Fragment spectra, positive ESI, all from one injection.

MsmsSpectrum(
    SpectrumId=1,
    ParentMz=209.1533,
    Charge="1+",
    ms2=[(57.0702,16,"C4H9+ (C9H12O2 lost)"),(79.0544,14,"C6H7+ (C7H14O2 lost)"),(83.0857,19,"C6H11+ (C7H10O2 lost)"),(93.0698,44,"C7H9+ (C6H12O2 lost)"),(95.0855,21,"C7H11+ (C6H10O2 lost)"),(107.0854,91,"C8H11+ (C5H10O2 lost)"),(109.1012,17,"C8H13+ (C5H8O2 lost)"),(121.1010,50,"C9H13+ (C4H8O2 lost)"),(125.0594,21,"C7H9O2+ (C6H12 lost)"),(139.0752,23,"C8H11O2+ (C5H10 lost)"),(153.0907,18,"C9H13O2+ (C4H8 lost)"),(163.1479,100,"C12H19+ (CH2O2 lost)"),(191.1429,20,"C13H19O+ (H2O lost)"),(209.1530,26,"precursor")]
)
Ion formula C13H21O2+; adduct and structure open. Confidence 1.00. tR 168 s.

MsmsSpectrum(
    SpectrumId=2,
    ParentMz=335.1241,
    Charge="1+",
    ms2=[(69.0701,88,"C5H9+"),(97.0647,22,"C6H9O+"),(140.0698,7,"C7H10NO2+ (C9H9NO4 lost)"),(150.0550,100,"C8H8NO2+ (C8H11NO4 lost)"),(166.0496,19,"C8H8NO3+ (C8H11NO3 lost)"),(166.1849,6),(202.1209,6),(218.1172,18,"C13H16NO2+ (C3H3NO4 lost)"),(228.1015,8,"C14H14NO2+ (C2H5NO4 lost)"),(246.1125,10,"C14H16NO3+ (C2H3NO3 lost)"),(273.1247,6),(288.7127,6),(297.8969,5),(317.1107,13)]
)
Ion formula C16H19N2O6+; adduct and structure open. Confidence 0.95. tR 168 s.

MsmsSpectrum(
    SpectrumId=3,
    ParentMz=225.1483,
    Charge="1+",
    ms2=[(81.0699,6),(95.0855,8,"C7H11+ (C6H10O3 lost)"),(105.0698,17,"C8H9+ (C5H12O3 lost)"),(107.0853,8,"C8H11+ (C5H10O3 lost)"),(119.0854,40,"C9H11+ (C4H10O3 lost)"),(121.1011,29,"C9H13+ (C4H8O3 lost)"),(133.1008,5,"C10H13+ (C3H8O3 lost)"),(161.1324,100,"C12H17+ (CH2O2 + H2O lost)"),(162.1354,5),(163.1476,5,"C12H19+ (CH2O3 lost)"),(179.1430,24,"C12H19O+ (CH2O2 lost)"),(189.1278,8,"C13H17O+ (2 H2O lost)"),(207.1383,13,"C13H19O2+ (H2O lost)"),(225.1481,57,"precursor")]
)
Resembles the [M+H]+ spectrum of Lychnopholic acid (C=C1CCC=C(C(=O)O)CC(O)C2C1CC2(C)C, m/z 251.1642); the precursor differs by -C2H2. 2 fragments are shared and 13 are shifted. So [M+H]+ of C13H20O3. The link is tentative. tR 177 s.

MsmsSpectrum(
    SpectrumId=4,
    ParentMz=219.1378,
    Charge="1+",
    ms2=[(91.0541,32,"C7H7+ (C7H12O2 lost)"),(107.0490,32,"C7H7O+ (C7H12O lost)"),(131.0853,40,"C10H11+ (C4H8O2 lost)"),(145.1008,32,"C11H13+ (C3H6O2 lost)"),(161.0597,35,"C10H9O2+ (C4H10 lost)"),(173.0599,53),(173.1320,52,"C13H17+ (CH2O2 lost)"),(175.0751,73,"C11H11O2+ (C3H8 lost)"),(176.1431,45),(177.0907,67,"C11H13O2+ (C3H6 lost)"),(194.7922,34),(201.0547,66),(201.1630,35),(219.1380,100,"precursor")]
)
Ion formula C14H19O2+; adduct and structure open. Confidence 0.93. tR 184 s.

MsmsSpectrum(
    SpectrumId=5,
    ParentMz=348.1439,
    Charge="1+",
    ms2=[(107.0489,4),(121.0281,5,"C7H5O2+"),(211.0753,7,"C14H11O2+ (C4H11NO4 lost)"),(249.0917,5,"C17H13O2+ (CH9NO4 lost)"),(253.0857,17,"C16H13O3+ (C2H9NO3 lost)"),(267.1019,8,"C17H15O3+ (CH7NO3 lost)"),(277.0857,31,"C18H13O3+ (H9NO3 lost)"),(278.0911,4),(295.0961,100,"C18H15O4+ (2 H2O + NH3 lost)"),(296.0996,7),(312.1064,4),(313.1064,7,"C18H17O5+ (H2O + NH3 lost)"),(329.1123,11),(330.1166,8)]
)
Likely formula C18H18O6 ([M+NH4]+, ion C18H22NO6+). Confidence 0.96. tR 189 s.
Ranked candidates for C18H18O6 [M+NH4]+: O=C(O)CCc1ccc(Oc2cc(CCC(=O)O)ccc2O)cc1, p=9%; O=C(O)CCc1ccc(O)c(-c2cc(CCC(=O)O)ccc2O)c1, p=8%; O=C(O)CC(c1cccc(O)c1)C(CC(=O)O)c1cccc(O)c1 (in silico), p=3%; not listed, p=80%

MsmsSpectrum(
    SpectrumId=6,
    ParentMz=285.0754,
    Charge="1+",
    ms2=[(107.0492,12,"C7H7O+ (C9H6O4 lost)"),(147.0440,15,"C9H7O2+ (C7H6O3 lost)"),(165.0695,12,"C13H9+ (C3H4O5 lost)"),(183.0803,8,"C13H11O+ (C3H2O4 lost)"),(193.0650,7,"C14H9O+ (C2H4O4 lost)"),(211.0748,16,"C14H11O2+ (C2H2O3 lost)"),(225.0907,10),(239.0696,16,"C15H11O3+ (CH2O2 lost)"),(239.1070,13),(249.0910,11),(261.0416,21),(267.0647,82,"C16H11O4+ (H2O lost)"),(267.1010,18),(285.0757,100,"precursor")]
)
Ion formula C16H13O5+; adduct and structure open. Confidence 1.00. tR 191 s.
Ranked candidates for C16H12O5 [M+H]+: brazilein, O=C1C=C2CC3(O)COc4cc(O)ccc4C3=C2C=C1O, p=15%; not listed, p=85%

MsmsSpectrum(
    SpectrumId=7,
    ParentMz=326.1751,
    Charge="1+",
    ms2=[(98.0962,4,"C6H12N+"),(107.0491,2,"C7H7O+"),(160.0758,5,"C10H10NO+ (C10H14O2 lost)"),(237.0876,2),(239.0688,4),(241.0858,11,"C15H13O3+ (C5H11N lost)"),(253.0848,3,"C16H13O3+ (C4H11N lost)"),(263.1092,2),(277.1227,13,"C19H17O2+ (CH7NO lost)"),(295.1323,9,"C19H19O3+ (CH5N lost)"),(302.0347,2),(308.1624,3),(309.0725,2),(326.1745,100,"precursor")]
)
Likely formula C20H23NO3 ([M+H]+, ion C20H24NO3+). Confidence 0.91. tR 192 s.

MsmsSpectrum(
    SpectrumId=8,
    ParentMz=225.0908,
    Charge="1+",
    ms2=[(56.9653,5),(81.0699,4),(107.0490,8,"C7H7O+ (C8H6O lost)"),(109.0649,6,"C7H9O+ (C8H4O lost)"),(109.1003,4),(131.0490,19,"C9H7O+ (C6H6O lost)"),(165.0549,6),(179.0846,7,"C14H11+ (CH2O2 lost)"),(181.0651,6,"C13H9O+ (C2H4O lost)"),(183.0804,9,"C13H11O+ (C2H2O lost)"),(186.0012,4),(197.0968,6,"C14H13O+ (CO lost)"),(207.0803,11,"C15H11O+ (H2O lost)"),(225.0911,100,"precursor")]
)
Ion formula C15H13O2+; adduct and structure open. Confidence 1.00. tR 197 s.

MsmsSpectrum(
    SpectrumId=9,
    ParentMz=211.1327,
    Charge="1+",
    ms2=[(69.0701,40,"C5H9+ (C7H10O3 lost)"),(81.0701,62,"C6H9+ (C6H10O3 lost)"),(83.0493,83,"C5H7O+ (C7H12O2 lost)"),(97.0647,81,"C6H9O+ (C6H10O2 lost)"),(105.0699,40,"C8H9+ (C4H10O3 lost)"),(109.0644,100,"C7H9O+ (C5H10O2 lost)"),(127.0752,63,"C7H11O2+ (C5H8O lost)"),(147.1166,71,"C11H15+ (CH2O2 + H2O lost)"),(155.0852,60),(165.0699,41),(165.1273,53,"C11H17O+ (CH2O2 lost)"),(183.0805,97),(193.1222,83,"C12H17O2+ (H2O lost)"),(211.1320,69,"precursor")]
)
Ion formula C12H19O3+; adduct and structure open. Confidence 1.00. tR 201 s.

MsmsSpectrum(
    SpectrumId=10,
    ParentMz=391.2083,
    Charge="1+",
    ms2=[(75.0989,5),(116.1144,6),(149.0230,21,"C8H5O3+"),(227.9729,6),(373.1985,24,"C20H30NaO5+ (H2O lost)"),(391.2111,100,"precursor")]
)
Ion formula C20H32NaO6+; adduct and structure open. Confidence 0.95. tR 202 s.

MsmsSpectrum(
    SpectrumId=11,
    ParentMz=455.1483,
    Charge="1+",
    ms2=[(107.0490,100,"C7H7O+"),(108.0522,4),(199.0753,7,"C13H11O2+"),(215.0694,7,"C13H11O3+"),(239.0694,13,"C15H11O3+"),(251.0700,10,"C16H11O3+"),(252.0764,3),(255.0646,8,"C15H11O4+"),(267.0650,26,"C16H11O4+ (C12H12O2 lost)"),(291.0977,3),(297.0906,2),(349.1071,17,"C21H17O5+ (C7H6O lost)"),(361.1067,59,"C22H17O5+ (C6H6O lost)"),(362.1122,10)]
)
Likely formula C28H22O6 ([M+H]+, ion C28H23O6+). Confidence 1.00. tR 206 s.
Ranked candidates for C28H22O6 [M+H]+: Ampelopsin F, Oc1ccc(C2c3c(O)cc(O)cc3C3c4c(O)cc(O)cc4C2C3c2ccc(O)cc2)cc1, p=36%; Oc1ccc(CC2=C(c3cc(O)cc(O)c3)C(c3ccc(O)cc3)c3c(O)cc(O)cc32)cc1, p=19%; Pallidol, Oc1ccc(C2c3c(O)cc(O)cc3C3C(c4ccc(O)cc4)c4c(O)cc(O)cc4C23)cc1, p=17%; Ampelopsin D, Oc1ccc(C=C2c3cc(O)cc(O)c3C(c3cc(O)cc(O)c3)C2c2ccc(O)cc2)cc1, p=5%; Oc1ccc(C2c3cc(O)cc(O)c3C3C(c4ccc(O)cc4)c4cc(O)cc(O)c4C23)cc1, p=3%; not listed, p=20%

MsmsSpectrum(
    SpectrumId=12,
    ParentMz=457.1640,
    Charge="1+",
    ms2=[(107.0490,100,"C7H7O+"),(108.0522,7),(119.0489,9,"C8H7O+"),(135.0435,16,"C8H7O2+"),(147.0442,4),(170.2118,3),(183.0806,4),(221.9243,4),(229.0856,58,"C14H13O3+"),(230.0896,7),(257.0806,70,"C15H13O4+"),(258.0850,6),(378.1310,4),(392.0934,4)]
)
Ion formula C28H25O6+; adduct and structure open. Confidence 0.98. tR 218 s.

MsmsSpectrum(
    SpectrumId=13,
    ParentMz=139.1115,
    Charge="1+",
    ms2=[(55.0547,17,"C4H7+ (C5H8O lost)"),(56.9652,28),(67.0545,12,"C5H7+ (C4H8O lost)"),(69.0701,48,"C5H9+ (C4H6O lost)"),(74.0966,44),(79.0543,15,"C6H7+ (C3H8O lost)"),(81.0699,39,"C6H9+ (C3H6O lost)"),(83.0492,11,"C5H7O+ (C4H8 lost)"),(93.0698,42,"C7H9+ (C2H6O lost)"),(95.0854,41,"C7H11+ (C2H4O lost)"),(97.0647,17,"C6H9O+ (C3H6 lost)"),(97.1010,9,"C7H13+ (C2H2O lost)"),(121.1010,45,"C9H13+ (H2O lost)"),(139.1115,100,"precursor")]
)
Ion formula C9H15O+; adduct and structure open. Confidence 1.00. tR 221 s.
Ranked candidates: Trans,cis-2,6-Nonadienal, CCC=CCCC=CC=O as [M+H]+, p=10%; 4-Hydroxynonenal, CCCCCC(O)C=CC=O as [M+H-H2O]+, p=5%; 2-prop-2-enylcyclohexan-1-one, C=CCC1CCCCC1=O as [M+H]+, p=3%; not listed, p=82%

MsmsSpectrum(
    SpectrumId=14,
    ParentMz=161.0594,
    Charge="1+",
    ms2=[(72.0810,3),(74.9825,3),(91.0543,5,"C7H7+ (C3H2O2 lost)"),(105.0697,29,"C8H9+ (C2O2 lost)"),(119.0853,11),(133.0647,35,"C9H9O+ (CO lost)"),(133.1011,7),(134.0684,3),(137.9862,3),(161.0595,100,"precursor")]
)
Ion formula C10H9O2+; adduct and structure open. Confidence 1.00. tR 222 s.

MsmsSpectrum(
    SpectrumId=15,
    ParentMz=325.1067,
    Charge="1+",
    ms2=[(93.0697,15,"C7H9+"),(105.0703,15,"C8H9+"),(121.1007,15),(125.0965,18),(137.0594,16,"C8H9O2+ (C11H8O3 lost)"),(161.0595,58,"C10H9O2+ (C9H8O3 lost)"),(201.0549,38,"C12H9O3+ (C7H8O2 lost)"),(247.0751,27,"C17H11O2+ (C2H6O3 lost)"),(265.0861,100,"C17H13O3+ (C2H4O2 lost)"),(278.0597,16),(293.0806,46,"C18H13O4+ (CH4O lost)"),(297.1096,15),(307.0944,65),(325.1046,89,"precursor")]
)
Ion formula C19H17O5+; adduct and structure open. Confidence 0.91. tR 223 s.

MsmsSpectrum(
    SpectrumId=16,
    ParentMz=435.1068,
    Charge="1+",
    ms2=[(107.0490,100,"C7H7O+"),(139.0076,6),(311.0548,18,"C17H11O6+ (C7H8O2 lost)"),(323.0553,33,"C18H11O6+ (C6H8O2 lost)"),(378.1744,7),(399.0834,18),(417.0966,62,"C24H17O7+ (H2O lost)"),(435.1083,34,"precursor")]
)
Ion formula C24H19O8+; adduct and structure open. Confidence 1.00. tR 225 s.

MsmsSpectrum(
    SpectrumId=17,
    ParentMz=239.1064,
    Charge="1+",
    ms2=[(93.8649,2),(103.8980,2),(105.0697,2),(107.0490,100,"C7H7O+ (C9H8O lost)"),(117.0702,4,"C9H9+ (C7H6O2 lost)"),(125.9254,3),(145.0646,42,"C10H9O+ (C6H6O lost)"),(148.9488,3),(167.8650,3),(239.1068,13,"precursor")]
)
Likely formula C16H14O2 ([M+H]+, ion C16H15O2+). Confidence 0.83. tR 226 s.

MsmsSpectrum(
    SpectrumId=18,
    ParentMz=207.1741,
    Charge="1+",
    ms2=[(67.0545,18,"C5H7+ (C9H16O lost)"),(81.0699,26,"C6H9+ (C8H14O lost)"),(91.0540,16,"C7H7+ (C7H16O lost)"),(93.0696,18,"C7H9+ (C7H14O lost)"),(95.0856,34,"C7H11+ (C7H12O lost)"),(105.0698,17,"C8H9+ (C6H14O lost)"),(107.0857,23,"C8H11+ (C6H12O lost)"),(109.1012,28,"C8H13+ (C6H10O lost)"),(119.0857,30,"C9H11+ (C5H12O lost)"),(121.1012,15,"C9H13+ (C5H10O lost)"),(133.1008,38,"C10H13+ (C4H10O lost)"),(147.1168,26,"C11H15+ (C3H8O lost)"),(189.1634,89,"C14H21+ (H2O lost)"),(207.1741,100,"precursor")]
)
Ion formula C14H23O+; adduct and structure open. Confidence 1.00. tR 232 s.

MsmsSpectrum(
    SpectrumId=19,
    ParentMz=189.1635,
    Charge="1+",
    ms2=[(67.0546,5,"C5H7+ (C9H14 lost)"),(81.0700,12,"C6H9+ (C8H12 lost)"),(91.0542,9,"C7H7+ (C7H14 lost)"),(93.0695,14,"C7H9+ (C7H12 lost)"),(95.0853,18,"C7H11+ (C7H10 lost)"),(105.0699,23,"C8H9+ (C6H12 lost)"),(107.0855,12,"C8H11+ (C6H10 lost)"),(109.1013,5,"C8H13+ (C6H8 lost)"),(119.0854,29,"C9H11+ (C5H10 lost)"),(121.1009,12,"C9H13+ (C5H8 lost)"),(133.1009,45,"C10H13+ (C4H8 lost)"),(147.1166,31,"C11H15+ (C3H6 lost)"),(161.1323,14,"C12H17+ (C2H4 lost)"),(189.1636,100,"precursor")]
)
Ion formula C14H21+; adduct and structure open. Confidence 1.00. tR 232 s.
Ranked candidates for C14H22O [M+H-H2O]+: C=C(C)C1CCC2(C)CCC(O)C=C2C1, p=7%; CC1(O)CCC2C=CCC3C(C21)C3(C)C (in silico), p=3%; CC1=CC2(C=CC(C)O2)C(C(C)C)CC1, p=3%; not listed, p=87%

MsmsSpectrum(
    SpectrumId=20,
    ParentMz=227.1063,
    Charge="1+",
    ms2=[(90.9766,11),(91.0541,38,"C7H7+ (C8H8O2 lost)"),(105.0697,47,"C8H9+ (C7H6O2 lost)"),(107.0490,21,"C7H7O+ (C8H8O lost)"),(109.0651,6,"C7H9O+ (C8H6O lost)"),(119.0490,97,"C8H7O+ (C7H8O lost)"),(121.1012,5),(123.0798,4,"C8H11O+ (C7H4O lost)"),(133.0646,100,"C9H9O+ (C6H6O lost)"),(181.1009,6,"C14H13+ (CH2O2 lost)"),(191.0845,6,"C15H11+ (2 H2O lost)"),(209.0957,9,"C15H13O+ (H2O lost)"),(212.0830,6),(227.1070,36,"precursor")]
)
Ion formula C15H15O2+; adduct and structure open. Likely class: Stilbenes. Confidence 1.00. tR 235 s.

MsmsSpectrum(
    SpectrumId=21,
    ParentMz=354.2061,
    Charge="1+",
    ms2=[(70.0653,3,"C4H8N+"),(74.0602,1,"C3H8NO+"),(84.0809,5,"C5H10N+"),(98.0964,13,"C6H12N+"),(237.0889,1),(239.1056,1,"C16H15O2+ (C6H13NO lost)"),(254.0935,2,"C16H14O3+•"),(260.1189,1),(263.1048,3),(269.1168,4,"C17H17O3+ (C5H11N lost)"),(291.1373,13,"C20H19O2+ (C2H9NO lost)"),(292.1407,2),(322.1802,1,"C21H24NO2+ (CH4O lost)"),(354.2057,100,"precursor")]
)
Ion formula C22H28NO3+; adduct and structure open. Confidence 0.96. tR 242 s.

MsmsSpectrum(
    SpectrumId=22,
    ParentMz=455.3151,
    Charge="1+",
    ms2=[(93.0697,11,"C7H9+"),(95.0855,11,"C7H11+"),(107.0490,11,"C7H7O+"),(107.0856,12,"C8H11+"),(109.1010,13,"C8H13+"),(119.0853,15,"C9H11+"),(133.1014,16,"C10H13+"),(151.1118,17,"C10H15O+"),(159.1164,10,"C12H15+"),(173.1318,14,"C13H17+"),(187.1478,9,"C14H19+"),(201.1631,20,"C15H21+"),(203.1427,86,"C14H19O+"),(455.3156,100,"precursor")]
)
Ion formula C29H43O4+; adduct and structure open. Confidence 0.99. tR 257 s.

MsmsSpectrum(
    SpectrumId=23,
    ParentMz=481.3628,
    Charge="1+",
    ms2=[(77.0799,3),(81.0699,4,"C6H9+"),(100.0756,4,"C5H10NO+"),(112.1122,6,"C7H14N+"),(129.1386,7,"C7H17N2+"),(155.1181,5,"C8H15N2O+"),(190.0977,3),(293.2104,75,"C18H29O3+ (C9H20N2O2 lost)"),(294.2134,6),(392.2806,8),(416.0777,4),(463.3525,21,"C27H47N2O4+ (H2O lost)"),(464.3548,6),(481.3628,100,"precursor")]
)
Ion formula probably C27H49N2O5+. Confidence 0.73. tR 266 s.

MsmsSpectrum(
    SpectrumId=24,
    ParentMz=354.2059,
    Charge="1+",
    ms2=[(70.0654,6,"C4H8N+"),(84.0808,14,"C5H10N+"),(251.1062,3,"C17H15O2+ (C5H13NO lost)"),(252.1135,4,"C17H16O2+•"),(268.1089,5,"C17H16O3+•"),(269.1160,3),(271.1327,3,"C17H19O3+ (C5H9N lost)"),(274.1354,4,"C20H18O+•"),(281.1174,3,"C18H17O3+ (C4H11N lost)"),(283.1324,22,"C18H19O3+ (C4H9N lost)"),(290.1291,4,"C20H18O2+•"),(305.1531,21,"C21H21O2+ (CH7NO lost)"),(306.1568,5),(354.2059,100,"precursor")]
)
Ion formula C22H28NO3+; adduct and structure open. Confidence 0.98. tR 279 s.

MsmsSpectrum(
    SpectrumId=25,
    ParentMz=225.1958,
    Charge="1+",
    ms2=[(56.9955,6),(83.0855,13,"C6H11+ (C7H14N2O lost)"),(86.0398,7),(88.8877,7),(100.1121,54,"C6H14N+ (C7H11NO lost)"),(143.1181,9,"C7H15N2O+ (C6H10 lost)"),(144.0301,7),(225.1960,100,"precursor")]
)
[M+H]+ of C13H24N2O: Dicyclohexylurea, O=C(NC1CCCCC1)NC1CCCCC1. Likely class: Organic carbonic acids and derivatives. Confidence 0.95. tR 288 s.
Ranked candidates for C13H24N2O [M+H]+: Dicyclohexylurea, O=C(NC1CCCCC1)NC1CCCCC1, p=95%; not listed, p=5%

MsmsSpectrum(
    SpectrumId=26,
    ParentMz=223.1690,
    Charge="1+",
    ms2=[(67.0545,23,"C5H7+ (C9H16O2 lost)"),(81.0700,94,"C6H9+ (C8H14O2 lost)"),(83.0855,14,"C6H11+ (C8H12O2 lost)"),(93.0697,21,"C7H9+ (C7H14O2 lost)"),(95.0855,100,"C7H11+ (C7H12O2 lost)"),(107.0854,35,"C8H11+ (C6H12O2 lost)"),(109.0650,13,"C7H9O+ (C7H14O lost)"),(109.1011,73,"C8H13+ (C6H10O2 lost)"),(145.1008,17,"C11H13+ (C3H10O2 lost)"),(161.1324,14,"C12H17+ (C2H6O2 lost)"),(163.1480,21,"C12H19+ (C2H4O2 lost)"),(187.1482,28,"C14H19+ (2 H2O lost)"),(205.1586,18,"C14H21O+ (H2O lost)"),(223.1690,56,"precursor")]
)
Ion formula C14H23O2+; adduct and structure open. Confidence 1.00. tR 304 s.

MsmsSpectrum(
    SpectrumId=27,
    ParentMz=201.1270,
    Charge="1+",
    ms2=[(63.0811,3),(70.9830,3),(79.0544,5,"C6H7+ (C8H10O lost)"),(109.8528,3),(145.0645,35,"C10H9O+ (C4H8 lost)"),(145.1010,12,"C11H13+ (C3H4O lost)"),(159.1165,9,"C12H15+ (C2H2O lost)"),(173.0961,48,"C12H13O+ (C2H4 lost)"),(201.1273,100,"precursor")]
)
Ion formula C14H17O+; adduct and structure open. Confidence 1.00. tR 307 s.

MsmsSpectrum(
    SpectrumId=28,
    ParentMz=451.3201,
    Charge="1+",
    ms2=[(93.0698,23,"C7H9+"),(95.0854,13,"C7H11+"),(107.0853,16,"C8H11+"),(119.0855,20,"C9H11+"),(173.1322,12,"C13H17+"),(187.1480,17,"C14H19+"),(189.1636,19,"C14H21+"),(199.1478,34,"C15H19+"),(201.1634,24,"C15H21+"),(203.1793,19,"C15H23+"),(215.1434,31,"C15H19O+"),(217.1586,31,"C15H21O+"),(433.3098,12,"C30H41O2+ (H2O lost)"),(451.3204,100,"precursor")]
)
Ion formula C30H43O3+; adduct and structure open. Likely class: Prenol lipids. Confidence 1.00. tR 308 s.

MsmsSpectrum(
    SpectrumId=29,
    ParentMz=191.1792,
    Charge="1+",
    ms2=[(69.0702,8,"C5H9+ (C9H14 lost)"),(83.0856,19,"C6H11+ (C8H12 lost)"),(93.0699,7,"C7H9+ (C7H14 lost)"),(95.0854,6,"C7H11+ (C7H12 lost)"),(97.1011,5,"C7H13+ (C7H10 lost)"),(105.0700,5,"C8H9+ (C6H14 lost)"),(107.0853,18,"C8H11+ (C6H12 lost)"),(109.1011,8,"C8H13+ (C6H10 lost)"),(119.0856,5,"C9H11+ (C5H12 lost)"),(121.1010,32,"C9H13+ (C5H10 lost)"),(133.0643,4),(135.1167,100,"C10H15+ (C4H8 lost)"),(149.1328,14,"C11H17+ (C3H6 lost)"),(191.1792,42,"precursor")]
)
Ion formula C14H23+; adduct and structure open. Confidence 1.00. tR 315 s.

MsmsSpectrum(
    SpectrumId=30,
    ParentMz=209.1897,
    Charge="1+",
    ms2=[(57.0703,11,"C4H9+ (C10H16O lost)"),(83.0856,16,"C6H11+ (C8H14O lost)"),(85.1012,20,"C6H13+ (C8H12O lost)"),(95.0854,21,"C7H11+ (C7H14O lost)"),(107.0854,12,"C8H11+ (C6H14O lost)"),(109.1011,12,"C8H13+ (C6H12O lost)"),(111.0802,8,"C7H11O+ (C7H14 lost)"),(121.1012,10,"C9H13+ (C5H12O lost)"),(125.0959,17,"C8H13O+ (C6H12 lost)"),(135.1166,22,"C10H15+ (C4H10O lost)"),(149.0592,7),(153.1273,20,"C10H17O+ (C4H8 lost)"),(167.1427,10,"C11H19O+ (C3H6 lost)"),(209.1897,100,"precursor")]
)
Ion formula C14H25O+; adduct and structure open. Confidence 1.00. tR 316 s.
Ranked candidates for C14H26O2 [M+H-H2O]+: 2,4,7,9-Tetramethyl-5-decyne-4,7-diol, CC(C)CC(C)(O)C#CC(C)(O)CC(C)C, p=24%; not listed, p=76%

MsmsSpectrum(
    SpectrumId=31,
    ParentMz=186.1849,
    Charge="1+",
    ms2=[(57.0703,4,"C4H9+ (C7H15NO lost)"),(62.9775,3),(71.0858,9,"C5H11+ (C6H13NO lost)"),(83.9807,4),(88.0757,9,"C4H10NO+ (C7H14 lost)"),(102.0911,4,"C5H12NO+ (C6H12 lost)"),(116.1069,39,"C6H14NO+ (C5H10 lost)"),(131.0847,4),(145.1008,7),(159.1166,6),(186.1851,100,"precursor")]
)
Likely formula C11H23NO ([M+H]+, ion C11H24NO+). Confidence 0.95. tR 331 s.
Ranked candidates for C11H23NO [M+H]+: N-[(2S)-2-methylbutyl]hexanamide, CCCCCC(=O)NCC(C)CC, p=28%; N-pentylhexanamide, CCCCCNC(=O)CCCCC, p=4%; CCC(C)CNC(=O)C(C)C(C)C (in silico), p=3%; not listed, p=65%

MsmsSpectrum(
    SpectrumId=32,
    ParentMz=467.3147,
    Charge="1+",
    ms2=[(97.0646,21,"C6H9O+"),(119.0857,16,"C9H11+"),(147.1168,12,"C11H15+"),(173.0960,25,"C12H13O+"),(173.1324,9,"C13H17+"),(175.1114,58,"C12H15O+"),(201.1633,17,"C15H21+"),(203.1792,17,"C15H23+"),(247.1696,10,"C16H23O2+"),(288.8302,8),(350.0328,9),(409.2733,27,"C27H37O3+ (C3H6O lost)"),(459.9174,8),(467.3148,100,"precursor")]
)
Ion formula probably C30H43O4+. Confidence 0.61. tR 338 s.

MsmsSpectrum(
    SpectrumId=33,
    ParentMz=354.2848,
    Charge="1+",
    ms2=[(55.0546,2),(57.0703,2),(59.0496,21,"C3H7O+"),(87.0441,10,"C4H7O2+"),(101.0961,3),(103.0753,100,"C5H11O2+"),(104.0788,2),(119.0702,3),(163.1326,3)]
)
Likely formula C17H36O6 ([M+NH4]+, ion C17H40NO6+). Likely class: Organooxygen compounds. Confidence 0.95. tR 338 s.
Ranked candidates for C17H36O6 [M+NH4]+: CCCCOCCOCCOCOCCOCCOCCCC, p=42%; not listed, p=58%

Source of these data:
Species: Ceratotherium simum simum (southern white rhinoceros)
Acquired on: Q Exactive
Method: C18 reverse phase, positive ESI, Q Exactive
Health: healthy
Material: feces
Sex: male
Extract: methanol-water (1:1)
Data set: SD Zoo - Rhino fecal samples 2019
Repository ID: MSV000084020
